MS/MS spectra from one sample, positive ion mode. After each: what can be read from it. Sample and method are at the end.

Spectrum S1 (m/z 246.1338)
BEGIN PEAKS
200.1285, 100.0 C10H18NO3+
86.0965, 83.6 C5H12N+
183.1132, 75.1
72.0810, 74.6 C4H10N+
118.0864, 51.2 C5H12NO2+
228.1231, 45.2 C11H18NO4+
229.1181, 42.7
246.1335, 40.0 C11H20NO5+ (precursor)
84.0445, 34.8 C4H6NO+
70.0654, 28.1 C4H8N+
END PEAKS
Ion formula C11H20NO5+; adduct and structure open. (p = 0.95). RT = 25 s

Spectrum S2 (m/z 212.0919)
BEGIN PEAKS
212.0922, 100.0 C10H14NO4+ (precursor)
70.0654, 81.8 C4H8N+
96.0444, 54.1 C5H6NO+
71.0494, 32.5 C4H7O+
87.0441, 23.7 C4H7O2+
116.0707, 23.4 C5H10NO2+
110.0714, 19.9
126.0552, 17.8 C6H8NO2+
194.0816, 17.4 C10H12NO3+
84.0809, 16.3 C5H10N+
END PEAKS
Ion formula C10H14NO4+; adduct and structure open. (p = 0.99). RT = 19 s

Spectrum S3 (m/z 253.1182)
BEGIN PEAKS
120.0809, 100.0 C8H10N+
182.0815, 63.1 C9H12NO3+
149.0598, 56.2 C9H9O2+
153.0546, 54.0 C8H9O3+
195.0655, 52.2 C10H11O4+
60.0812, 51.6 C3H10N+
72.0810, 47.5 C4H10N+
165.0547, 45.8 C9H9O3+
136.0760, 45.3 C8H10NO+
236.1281, 43.2
END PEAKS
Likely formula C12H16N2O4 ([M+H]+, ion C12H17N2O4+). (p = 0.83). RT = 27 s.
Chance of each structure for C12H16N2O4 [M+H]+: CC(N)C(=O)NC(Cc1ccc(O)cc1)C(=O)O 0.14; none of these 0.86

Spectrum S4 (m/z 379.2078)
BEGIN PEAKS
295.1653, 100.0 C15H23N2O4+
343.1864, 27.0 C16H27N2O6+
72.0810, 26.0 C4H10N+
296.1686, 23.6
150.0916, 21.8 C9H12NO+
196.0971, 14.3 C10H14NO3+
325.1756, 14.1 C16H25N2O5+
216.1233, 11.1 C10H18NO4+
84.0809, 10.6 C5H10N+
217.1546, 10.4 C10H21N2O3+
END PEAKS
Likely formula C16H30N2O8 ([M+H]+, ion C16H31N2O8+). Likely class: Carboxylic acids and derivatives. (p = 0.98). RT = 28 s.
Chance of each structure for C16H30N2O8 [M+H]+: CC(C)C(NC(=O)C(NCC(=O)C(O)C(O)C(O)CO)C(C)C)C(=O)O (in silico) 0.12; CC(C)C(NC(=O)C(NCC1(O)OC(CO)C(O)C1O)C(C)C)C(=O)O (in silico) 0.04; none of these 0.84

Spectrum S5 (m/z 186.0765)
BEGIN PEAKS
140.0709, 100.0 C7H10NO2+
112.0758, 20.8 C6H10NO+
186.0764, 15.7 C8H12NO4+ (precursor)
86.0965, 14.2 C5H12N+
128.1072, 13.4
170.1288, 11.2
170.0812, 10.4
84.0445, 9.1 C4H6NO+
84.0809, 9.1 C5H10N+
141.0741, 9.1
END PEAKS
Ion formula C8H12NO4+; adduct and structure open. (p = 1.00). RT = 25 s.
Chance of each structure for C8H11NO4 [M+H]+: 1-(2-oxopropanoyl)pyrrolidine-2-carboxylic acid, CC(=O)C(=O)N1CCCC1C(=O)O 0.23; none of these 0.77

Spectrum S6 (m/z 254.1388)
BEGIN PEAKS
153.0547, 100.0 C8H9O3+
149.0598, 84.9 C9H9O2+
60.0812, 72.6 C3H10N+
195.0656, 65.4 C10H11O4+
254.1388, 63.3 C13H20NO4+ (precursor)
84.0809, 54.1 C5H10N+
72.0810, 45.0 C4H10N+
236.1284, 42.3 C13H18NO3+
120.0809, 38.8 C8H10N+
165.0547, 34.9 C9H9O3+
END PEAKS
Ion formula C13H20NO4+; adduct and structure open. Likely class: Carboxylic acids and derivatives. (p = 0.99). RT = 28 s

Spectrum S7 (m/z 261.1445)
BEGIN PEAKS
86.0965, 100.0 C5H12N+
148.0606, 24.3 C5H10NO4+
136.0760, 11.9 C8H10NO+
216.0325, 11.6
261.1444, 10.3 C11H21N2O5+ (precursor)
84.0809, 7.7 C5H10N+
130.0501, 5.2 C5H8NO3+
87.0998, 5.2
84.0445, 3.1 C4H6NO+
72.0811, 2.4 C4H10N+
END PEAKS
Leu-Glu, C11H20N2O5, [M+H]+, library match (level 2). SMILES CC(C)CC(N)C(=O)NC(CCC(=O)O)C(=O)O Isomers are not excluded. RT = 24 s

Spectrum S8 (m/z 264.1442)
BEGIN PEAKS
200.1285, 100.0 C10H18NO3+
246.1336, 84.6 C11H20NO5+
228.1230, 50.8 C11H18NO4+
218.1387, 26.2 C10H20NO4+
86.0965, 24.9 C5H12N+
182.1179, 17.2 C10H16NO2+
131.0580, 15.4
122.0714, 14.1
201.1320, 12.5
247.1371, 11.4
END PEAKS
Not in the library, but it fragments like a known compound (CC(C)CC(NC(C=O)C(O)C(O)C(O)CO)C(=O)O) offset by -30.0106 = -CH2O. So [M+H]+ of C11H21NO6. The formula is firmer than the structure. RT = 23 s

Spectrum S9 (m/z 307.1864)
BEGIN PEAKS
223.1441, 100.0 C12H19N2O2+
70.0654, 69.4 C4H8N+
128.1072, 40.1 C7H14NO+
126.0916, 39.2 C7H12NO+
84.0809, 24.9 C5H10N+
289.1756, 23.4 C13H25N2O5+
307.1862, 18.8 C13H27N2O6+ (precursor)
224.1476, 16.0
150.0915, 15.0 C9H12NO+
72.0810, 14.4 C4H10N+
END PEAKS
Likely formula C13H26N2O6 ([M+H]+, ion C13H27N2O6+). (p = 0.98). RT = 20 s.
Chance of each structure for C13H26N2O6 [M+H]+: CC(=O)NCCCCCNCC(=O)C(O)C(O)C(O)CO (in silico) 0.22; none of these 0.78

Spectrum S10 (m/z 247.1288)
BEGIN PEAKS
183.1131, 100.0 C9H15N2O2+
86.0965, 81.2 C5H12N+
72.0810, 53.2 C4H10N+
229.1183, 50.2 C10H17N2O4+
118.0864, 49.5 C5H12NO2+
84.0445, 44.7 C4H6NO+
184.1165, 12.6
228.1341, 10.4
102.0550, 9.5 C4H8NO2+
230.1219, 7.6
END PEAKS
Likely formula C10H18N2O5 ([M+H]+, ion C10H19N2O5+). (p = 1.00). RT = 22 s.
Chance of each structure for C10H18N2O5 [M+H]+: H-glu-val-oh, CC(C)C(NC(=O)C(N)CCC(=O)O)C(=O)O 0.49; gamma-glutamylvaline, CC(C)C(NC(=O)CCC(N)C(=O)O)C(=O)O 0.09; none of these 0.42

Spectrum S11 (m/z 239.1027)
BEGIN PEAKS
136.0760, 100.0 C8H10NO+ tyrosine immonium
182.0814, 52.3 C9H12NO3+ (*NC(Cc1ccc(O)cc1)C(=O)O)
165.0547, 47.0 C9H9O3+ (*C(Cc1ccc(O)cc1)C(=O)O)
193.0975, 30.8 C10H13N2O2+
84.0808, 11.1 C5H10N+
89.0598, 9.9
137.0792, 9.9
140.0345, 7.6 C6H6NO3+
239.1025, 7.6 C11H15N2O4+ (precursor)
140.0683, 6.7
END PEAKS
C11H14N2O4, seen as [M+H]+. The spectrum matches Gly-Tyr, NCC(=O)NC(Cc1ccc(O)cc1)C(=O)O (MSI level 2). RT = 27 s

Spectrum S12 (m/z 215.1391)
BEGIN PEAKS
116.0708, 100.0 C5H10NO2+ (*N1CCCC1C(=O)O)
72.0810, 54.5 C4H10N+ valine immonium
70.0654, 36.6 C4H8N+ pyrrolinium (proline/pyrrolidine immonium)
215.1390, 14.8 C10H19N2O3+ (precursor)
84.0809, 5.1 C5H10N+
117.0740, 4.5
55.0547, 2.7 C4H7+
73.0844, 2.7
130.0501, 2.4
130.0865, 2.2 C6H12NO2+
END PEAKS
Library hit: Valylproline; C10H18N2O3; [M+H]+; CC(C)C(N)C(=O)N1CCCC1C(=O)O. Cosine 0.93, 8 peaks. RT = 24 s
